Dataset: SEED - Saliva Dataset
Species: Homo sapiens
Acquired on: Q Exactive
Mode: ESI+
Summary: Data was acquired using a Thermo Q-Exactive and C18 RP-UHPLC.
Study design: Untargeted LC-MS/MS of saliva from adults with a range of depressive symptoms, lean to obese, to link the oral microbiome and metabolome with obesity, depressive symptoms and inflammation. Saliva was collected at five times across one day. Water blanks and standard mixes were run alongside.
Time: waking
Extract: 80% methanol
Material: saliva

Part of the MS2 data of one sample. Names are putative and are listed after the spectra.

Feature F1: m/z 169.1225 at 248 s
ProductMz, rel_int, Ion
81.070, 121, C6H9+ loss of C4H8O2
109.065, 94, C7H9O+ loss of C3H8O
109.101, 241, C8H13+ loss of C2H4O2
113.060, 165, C6H9O2+ loss of C4H8
123.081, 118, C8H11O+ loss of C2H6O
123.117, 174, C9H15+ loss of CH2O2
128.951, 233, 
146.962, 197, 
151.112, 228, C10H15O+ loss of H2O
169.122, 1000, precursor
Feature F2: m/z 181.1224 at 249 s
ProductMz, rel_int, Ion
79.055, 388, C6H7+
81.070, 311, C6H9+
93.070, 526, C7H9+ loss of C4H8O2
97.065, 307, C6H9O+ loss of C5H8O
107.086, 376, C8H11+ loss of C3H6O2
121.102, 1000, C9H13+ loss of C2H4O2
135.117, 597, C10H15+ loss of CH2O2
140.069, 519, 
163.112, 354, C11H15O+ loss of H2O
181.123, 393, precursor
Feature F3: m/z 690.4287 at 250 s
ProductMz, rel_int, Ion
89.060, 285, C4H9O2+
125.096, 96, C8H13O+
133.086, 171, C6H13O3+
215.128, 1000, C11H19O4+
259.154, 190, C13H23O5+
303.180, 100, C15H27O6+
Feature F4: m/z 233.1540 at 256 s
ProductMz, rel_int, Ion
81.070, 453, C6H9+
84.960, 391, 
125.060, 237, C7H9O2+
139.076, 364, C8H11O2+ loss of C7H10
161.133, 120, C12H17+ loss of C3H4O2
173.133, 231, C13H17+ loss of C2H4O2
176.939, 109, 
187.148, 141, C14H19+ loss of CH2O2
215.144, 448, C15H19O+ loss of H2O
233.154, 1000, precursor
Feature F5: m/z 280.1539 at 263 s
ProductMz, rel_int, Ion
67.055, 79, C5H7+
81.070, 107, C6H9+
95.086, 95, C7H11+
140.034, 230, C6H6NO3+
150.055, 74, C8H8NO2+
216.139, 82, C14H18NO+ loss of CH2O2 + H2O
234.150, 82, C14H20NO2+ loss of CH2O2
244.134, 84, C15H18NO2+ loss of 2 H2O
262.144, 1000, C15H20NO3+ loss of H2O
280.156, 92, precursor
Feature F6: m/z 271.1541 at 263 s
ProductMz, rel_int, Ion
57.070, 329, C4H9+
107.086, 89, C8H11+
109.028, 87, C6H5O2+
153.091, 333, C9H13O2+
169.086, 1000, C9H13O3+
197.081, 609, C10H13O4+ loss of C4H10O
210.922, 87, 
225.044, 90, 
225.149, 109, C13H21O3+ loss of CH2O2
271.152, 124, precursor
Feature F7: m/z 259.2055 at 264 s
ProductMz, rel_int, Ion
105.070, 262, C8H9+
133.101, 211, C10H13+
143.086, 251, C11H11+
145.101, 297, C11H13+
147.117, 334, C11H15+
161.132, 329, C12H17+ loss of C6H10O
173.133, 227, C13H17+ loss of C5H10O
185.133, 188, C14H17+ loss of C4H10O
241.196, 353, C18H25+ loss of H2O
259.205, 1000, precursor
Feature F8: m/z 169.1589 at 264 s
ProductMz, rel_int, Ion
55.055, 127, C4H7+
57.034, 1000, C3H5O+
81.070, 187, C6H9+ loss of C5H12O
85.065, 129, C5H9O+ loss of C6H12
95.086, 439, C7H11+ loss of C4H10O
97.101, 137, C7H13+ loss of C4H8O
109.101, 211, C8H13+ loss of C3H8O
128.951, 222, 
146.962, 231, 
151.148, 147, C11H19+ loss of H2O

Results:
F1 (169.1225): C10H17O2+; most likely C10H16O2 as [M+H]+. No structure assigned.
F2 (181.1224): C11H17O2+; most likely C11H16O2 as [M+H]+. No structure assigned. Estimated probability 0.85.
F3 (690.4287): C31H64NO15+; most likely C31H60O15 as [M+NH4]+. No structure assigned. Estimated probability 0.96.
Ranked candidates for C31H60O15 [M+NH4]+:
O=C(O)CCCCCCCC(=O)OCCOCCOCCOCCOCCOCCOCCOCCOCCOCCOCCO (in silico) (0.20)
something else (0.80)
F4 (233.1540): Composition C15H21O2+; not identified further. Estimated probability 1.00.
Ranked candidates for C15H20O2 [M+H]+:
C=C1C(=O)OC2CC3(C)CCCC(=C)C3CC12 (0.46)
CC(=O)OC1(C)CC2CC1C1C3C=CC(C3)C21 (0.04)
something else (0.50)
F5 (280.1539): Composition C15H22NO4+; not identified further. Estimated probability 1.00.
F6 (271.1541): C14H23O5+; most likely C14H22O5 as [M+H]+. No structure assigned.
F7 (259.2055): Composition C18H27O+; not identified further. Likely class: Fatty Acyls. Estimated probability 1.00.
F8 (169.1589): Composition C11H21O+; not identified further.
